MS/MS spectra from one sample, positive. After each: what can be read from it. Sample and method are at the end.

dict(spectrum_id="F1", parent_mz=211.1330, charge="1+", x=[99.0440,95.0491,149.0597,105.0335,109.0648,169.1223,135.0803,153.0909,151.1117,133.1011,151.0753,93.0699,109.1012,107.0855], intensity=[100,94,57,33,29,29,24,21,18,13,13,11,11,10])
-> Ion formula C12H19O3+; adduct and structure open. Observed at 348 s.
Peak assignments: 93.0699 = C7H9+; 95.0491 = C6H7O+; 99.0440 = C5H7O2+; 105.0335 = C7H5O+; 107.0855 = C8H11+; 109.0648 = C7H9O+; 109.1012 = C8H13+; 133.1011 = C10H13+ loss of C2H6O3; 135.0803 = C9H11O+ loss of C3H8O2; 149.0597 = C9H9O2+ loss of C3H10O; 151.0753 = C9H11O2+ loss of C3H8O; 151.1117 = C10H15O+ loss of C2H4O2; 153.0909 = C9H13O2+ loss of C3H6O; 169.1223 = C10H17O2+ loss of C2H2O

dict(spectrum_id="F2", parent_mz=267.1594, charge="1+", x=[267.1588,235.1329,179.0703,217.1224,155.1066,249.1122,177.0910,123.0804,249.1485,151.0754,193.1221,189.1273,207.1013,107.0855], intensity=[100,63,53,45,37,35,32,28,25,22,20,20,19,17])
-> Ion formula C15H23O4+; adduct and structure open. Observed at 344 s.
Peak assignments: 107.0855 = C8H11+; 123.0804 = C8H11O+; 151.0754 = C9H11O2+; 155.1066 = C9H15O2+; 177.0910 = C11H13O2+ loss of C4H10O2; 179.0703 = C10H11O3+ loss of C5H12O; 189.1273 = C13H17O+ loss of C2H6O3; 193.1221 = C12H17O2+ loss of C3H6O2; 207.1013 = C12H15O3+ loss of C3H8O; 217.1224 = C14H17O2+ loss of CH6O2; 235.1329 = C14H19O3+ loss of CH4O; 249.1485 = C15H21O3+ loss of H2O; 267.1588 = precursor

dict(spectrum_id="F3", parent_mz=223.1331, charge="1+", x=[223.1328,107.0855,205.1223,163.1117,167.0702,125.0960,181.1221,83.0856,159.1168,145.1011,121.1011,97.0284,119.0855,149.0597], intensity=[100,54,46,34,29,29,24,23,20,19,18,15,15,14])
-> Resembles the [M+H-H2O]+ spectrum of 2-(6-hydroxy-6-methyloctyl)-2H-furan-5-one (CCC(C)(O)CCCCCC1C=CC(=O)O1, m/z 209.1536); the precursor differs by +O -H2. 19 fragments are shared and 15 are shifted. Ion formula C13H19O3+. The formula is firmer than the structure. Observed at 345 s.
Peak assignments: 83.0856 = C6H11+; 97.0284 = C5H5O2+; 107.0855 = C8H11+; 119.0855 = C9H11+; 121.1011 = C9H13+; 125.0960 = C8H13O+ loss of C5H6O2; 145.1011 = C11H13+ loss of C2H6O3; 149.0597 = C9H9O2+ loss of C4H10O; 163.1117 = C11H15O+ loss of C2H4O2; 167.0702 = C9H11O3+ loss of C4H8; 205.1223 = C13H17O2+ loss of H2O; 223.1328 = precursor

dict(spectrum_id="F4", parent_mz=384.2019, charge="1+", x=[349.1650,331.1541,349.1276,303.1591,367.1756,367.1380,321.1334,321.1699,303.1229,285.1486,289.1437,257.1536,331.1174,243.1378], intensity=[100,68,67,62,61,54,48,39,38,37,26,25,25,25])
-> Ion C19H30NO7+, likely [M+NH4]+ of C19H26O7; structure open. Observed at 344 s.
Peak assignments: 243.1378 = C16H19O2+; 257.1536 = C17H21O2+; 285.1486 = C18H21O3+ loss of CH9NO4; 289.1437 = C17H21O4+ loss of C2H9NO3; 303.1229 = C17H19O5+ loss of C2H11NO2; 303.1591 = C18H23O4+ loss of CH7NO3; 321.1334 = C17H21O6+ loss of C2H9NO; 321.1699 = C18H25O5+ loss of CH5NO2; 331.1541 = C19H23O5+ loss of 2 H2O + NH3; 349.1650 = C19H25O6+ loss of H2O + NH3; 367.1756 = C19H27O7+ loss of NH3

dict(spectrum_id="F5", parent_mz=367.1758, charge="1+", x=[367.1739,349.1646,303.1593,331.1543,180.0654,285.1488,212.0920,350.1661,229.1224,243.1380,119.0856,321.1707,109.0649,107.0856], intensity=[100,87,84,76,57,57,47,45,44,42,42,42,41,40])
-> Ion formula probably C19H27O7+. Observed at 344 s.
Peak assignments: 107.0856 = C8H11+; 109.0649 = C7H9O+; 119.0856 = C9H11+; 229.1224 = C15H17O2+; 243.1380 = C16H19O2+; 285.1488 = C18H21O3+ loss of CH6O4; 303.1593 = C18H23O4+ loss of CH2O2 + H2O; 321.1707 = C18H25O5+ loss of CH2O2; 331.1543 = C19H23O5+ loss of 2 H2O; 349.1646 = C19H25O6+ loss of H2O; 367.1739 = precursor

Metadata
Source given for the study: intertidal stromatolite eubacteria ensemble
Instrument: Q Exactive
Material: pool water (dissolved organic matter)
Site: S9
Method: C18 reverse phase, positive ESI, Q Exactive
Setting: marine water
Title: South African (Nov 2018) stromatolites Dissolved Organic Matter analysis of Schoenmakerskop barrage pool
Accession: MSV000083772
